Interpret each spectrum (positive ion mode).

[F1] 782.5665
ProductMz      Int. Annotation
  146.982       100 C2H5NaO4P+
  184.074        17
  265.253         2
  441.239         3
  467.255         6 C23H41NaO6P+
  577.521        54 C37H69O4+
  599.502        82
  723.495        28 C39H73NaO8P+
  782.569        10 C42H82NNaO8P+ (precursor)
Which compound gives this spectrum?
Lipid PC 34:1 (C42H82NO8P, [M+Na]+); chains and positions are not fixed. Eluted at 20.3 min.

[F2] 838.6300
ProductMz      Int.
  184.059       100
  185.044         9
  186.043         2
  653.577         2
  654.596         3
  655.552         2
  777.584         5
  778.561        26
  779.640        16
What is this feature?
No annotation. Eluted at 21.4 min.

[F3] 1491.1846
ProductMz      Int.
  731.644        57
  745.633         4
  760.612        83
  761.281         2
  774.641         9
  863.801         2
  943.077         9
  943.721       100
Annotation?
No confident match or formula. Eluted at 20.4 min.

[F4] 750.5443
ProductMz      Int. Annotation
   91.054        15   C7H7+
   93.070        16   C7H9+
   95.086        16  C7H11+
  105.070        14   C8H9+
  119.086        22  C9H11+
  121.101        12  C9H13+
  129.055        13 C6H9O3+
  133.101        17 C10H13+
  203.180        21 C15H23+
  292.301        27 C20H38N+
  361.275       100 C23H37O3+
  387.290        19 C25H39O3+
  390.278        42 C20H41NO4P+
  609.526        19 C41H69O3+
Best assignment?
The ion is C43H77NO7P+. Class: Glycerophospholipids. Eluted at 20.1 min.

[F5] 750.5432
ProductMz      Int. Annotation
   91.054        11   C7H7+
   93.070        10   C7H9+
   95.085        12  C7H11+
  119.086        15  C9H11+
  121.101        12  C9H13+
  131.086        10 C10H11+
  133.101        13 C10H13+
  203.180        14 C15H23+
  266.285        11 C18H36N+
  292.301        16 C20H38N+
  361.275        75 C23H37O3+
  364.262        20 C18H39NO4P+
  387.290       100 C25H39O3+
  390.278        31 C20H41NO4P+
What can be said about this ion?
The ion is C43H77NO7P+. Class: Glycerophospholipids. Eluted at 20.3 min.

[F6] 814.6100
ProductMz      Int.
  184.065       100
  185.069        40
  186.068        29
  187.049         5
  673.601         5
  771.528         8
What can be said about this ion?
Unassigned. Eluted at 20.7 min.

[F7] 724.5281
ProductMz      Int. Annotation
   93.070         8   C7H9+
   95.085        10  C7H11+
  105.070         8   C8H9+
  107.086         7  C8H11+
  119.086        15  C9H11+
  121.101         9  C9H13+
  129.055        12 C6H9O3+
  131.086         7 C10H11+
  133.102        11 C10H13+
  203.180        19 C15H23+
  266.285        23 C18H36N+
  269.227         9 C20H29+
  361.275       100 C23H37O3+
  364.262        40 C18H39NO4P+
What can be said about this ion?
The ion is C41H75NO7P+. Class: Glycerophospholipids. Eluted at 20.2 min.

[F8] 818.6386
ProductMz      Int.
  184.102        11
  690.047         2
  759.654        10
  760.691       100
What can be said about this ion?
Unassigned. Eluted at 20.4 min.

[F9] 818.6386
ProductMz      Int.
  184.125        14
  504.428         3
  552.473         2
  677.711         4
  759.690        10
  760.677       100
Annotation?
No annotation. Eluted at 20.5 min.

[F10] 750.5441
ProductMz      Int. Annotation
   91.054        11   C7H7+
   93.070        11   C7H9+
   95.085        13  C7H11+
  105.070        10   C8H9+
  119.086        18  C9H11+
  121.101        10  C9H13+
  129.055        14 C6H9O3+
  133.101        12 C10H13+
  203.180        21 C15H23+
  269.227        10 C20H29+
  292.301        25 C20H38N+
  361.274       100 C23H37O3+
  387.290        20 C25H39O3+
  390.277        44 C20H41NO4P+
Annotation?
The ion is C43H77NO7P+. Class: Glycerophospholipids. Eluted at 20.4 min.

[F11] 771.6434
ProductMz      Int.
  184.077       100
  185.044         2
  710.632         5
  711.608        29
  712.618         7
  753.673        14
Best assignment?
Unknown. Eluted at 21.5 min.

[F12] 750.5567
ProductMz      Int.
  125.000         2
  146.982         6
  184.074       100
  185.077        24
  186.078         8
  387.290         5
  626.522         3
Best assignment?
Not annotated. Eluted at 21.1 min.

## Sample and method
Organism: Homo sapiens
Mass spectrometer: LTQ Velos ETD
Sample: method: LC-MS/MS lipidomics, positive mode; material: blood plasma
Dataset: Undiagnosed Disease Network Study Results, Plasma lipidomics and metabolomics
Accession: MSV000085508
